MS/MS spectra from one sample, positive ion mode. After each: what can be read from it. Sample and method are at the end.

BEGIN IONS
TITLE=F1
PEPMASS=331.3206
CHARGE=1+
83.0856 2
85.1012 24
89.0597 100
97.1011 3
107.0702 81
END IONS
Likely formula C20H42O3 ([M+H]+, ion C20H43O3+). Confidence 0.99. It comes off at 8.3 min.
Assigned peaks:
- 107.0702 C4H11O3+
- 85.1012 C6H13+
Ranked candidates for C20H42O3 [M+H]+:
- 2-(2-hexadecoxyethoxy)ethanol, CCCCCCCCCCCCCCCCOCCOCCO 46%
- 1-O-hexadecyl-2-O-methyl-glycerol, CCCCCCCCCCCCCCCCOCC(CO)OC 6%
- not listed 48%

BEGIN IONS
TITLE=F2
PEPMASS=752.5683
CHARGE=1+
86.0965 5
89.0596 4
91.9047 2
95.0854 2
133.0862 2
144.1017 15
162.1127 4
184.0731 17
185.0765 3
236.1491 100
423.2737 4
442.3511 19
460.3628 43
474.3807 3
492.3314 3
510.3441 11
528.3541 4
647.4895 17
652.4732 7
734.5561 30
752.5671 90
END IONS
Formula only (level 4): C43H77NO9, [M+H]+. It comes off at 8.4 min.
Assigned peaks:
- 752.5671 precursor
- 734.5561 C43H76NO8+ (H2O lost)
- 647.4895 C39H67O7+
- 528.3541 C28H50NO8+
- 510.3441 C28H48NO7+
- 460.3628 C25H50NO6+
- 442.3511 C25H48NO5+
- 423.2737 C24H39O6+
- 236.1491 C10H22NO5+
- 184.0731 C9H12O4+•
- 162.1127 C7H16NO3+
- 144.1017 C7H14NO2+
- 86.0965 C5H12N+

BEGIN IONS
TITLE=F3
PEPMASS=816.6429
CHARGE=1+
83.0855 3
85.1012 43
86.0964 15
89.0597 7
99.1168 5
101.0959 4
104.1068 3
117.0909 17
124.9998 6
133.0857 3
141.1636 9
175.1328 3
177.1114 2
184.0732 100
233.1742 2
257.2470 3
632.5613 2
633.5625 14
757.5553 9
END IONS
[M+H]+ of PC 38:1, C46H90NO8P (rule-based lipid annotation). It comes off at 8.3 min.
Assigned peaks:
- 633.5625 C44H73O2+
- 184.0732 C5H15NO4P+
- 141.1636 C10H21+
- 124.9998 C2H6O4P+
- 117.0909 C6H13O2+
- 99.1168 C7H15+
- 86.0964 C5H12N+
- 85.1012 C6H13+

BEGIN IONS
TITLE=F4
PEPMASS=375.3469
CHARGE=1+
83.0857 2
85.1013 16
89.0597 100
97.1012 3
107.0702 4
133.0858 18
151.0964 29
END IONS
The ion is C22H47O4+. Likely class: Organooxygen compounds. Confidence 1.00. It comes off at 8.2 min.
Assigned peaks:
- 151.0964 C6H15O4+
- 107.0702 C4H11O3+
- 85.1013 C6H13+

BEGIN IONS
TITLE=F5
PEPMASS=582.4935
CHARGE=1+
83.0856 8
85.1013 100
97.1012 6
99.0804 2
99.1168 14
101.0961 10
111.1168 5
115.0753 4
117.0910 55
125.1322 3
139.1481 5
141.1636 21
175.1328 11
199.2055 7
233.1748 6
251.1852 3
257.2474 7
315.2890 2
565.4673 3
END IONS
Likely formula C31H64O8 ([M+NH4]+, ion C31H68NO8+). Likely class: Organooxygen compounds. Confidence 0.95. It comes off at 8.2 min.
Assigned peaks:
- 257.2474 C16H33O2+
- 233.1748 C12H25O4+
- 199.2055 C13H27O+
- 175.1328 C9H19O3+
- 141.1636 C10H21+
- 139.1481 C10H19+
- 117.0910 C6H13O2+
- 111.1168 C8H15+
- 101.0961 C6H13O+
- 99.1168 C7H15+
- 97.1012 C7H13+
- 85.1013 C6H13+
- 83.0856 C6H11+
Ranked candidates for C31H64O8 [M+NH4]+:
- CCCCCCCCCCOCC(C)OCC(C)OCC(C)OCC(C)OCC(C)OCC(C)OCC(C)O (in silico) 19%
- not listed 81%

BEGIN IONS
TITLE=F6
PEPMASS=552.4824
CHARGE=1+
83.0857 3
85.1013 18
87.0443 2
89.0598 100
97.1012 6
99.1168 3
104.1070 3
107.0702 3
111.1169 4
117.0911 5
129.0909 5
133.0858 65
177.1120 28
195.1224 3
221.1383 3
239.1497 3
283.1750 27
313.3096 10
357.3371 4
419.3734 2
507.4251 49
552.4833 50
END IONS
Likely formula C30H62O7 ([M+NH4]+, ion C30H66NO7+). Likely class: Organooxygen compounds. Confidence 0.95. It comes off at 8.1 min.
Assigned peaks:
- 552.4833 precursor
- 507.4251 C28H59O7+ (C2H7N lost)
- 283.1750 C12H27O7+
- 129.0909 C7H13O2+
- 117.0911 C6H13O2+
- 111.1169 C8H15+
- 97.1012 C7H13+
- 85.1013 C6H13+
Ranked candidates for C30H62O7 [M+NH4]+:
- CCCCCCCCCCCCCCCCCCOCCOCCOCCOCCOCCOCCO 53%
- not listed 47%

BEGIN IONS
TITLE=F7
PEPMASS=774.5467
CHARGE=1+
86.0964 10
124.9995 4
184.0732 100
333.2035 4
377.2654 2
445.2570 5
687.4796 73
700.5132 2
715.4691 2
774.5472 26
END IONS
Unassigned. It comes off at 8.5 min.

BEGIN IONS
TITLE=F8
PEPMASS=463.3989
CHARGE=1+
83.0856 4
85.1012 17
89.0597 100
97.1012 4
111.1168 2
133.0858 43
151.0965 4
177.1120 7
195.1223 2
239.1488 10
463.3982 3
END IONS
The ion is C26H55O6+. Likely class: Organooxygen compounds. Confidence 1.00. It comes off at 8.1 min.
Assigned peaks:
- 463.3982 precursor
- 239.1488 C10H23O6+
- 97.1012 C7H13+
- 85.1012 C6H13+

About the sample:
Organism or sample type: Tunicata
Instrument: Q Exactive
Preparation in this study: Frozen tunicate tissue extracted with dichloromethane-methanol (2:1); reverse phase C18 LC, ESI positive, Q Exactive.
Strain: Didemnum sp - Orange
Material: tunicate tissue
Method: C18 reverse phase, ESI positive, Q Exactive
Extract: dichloromethane-methanol (2:1)
Project: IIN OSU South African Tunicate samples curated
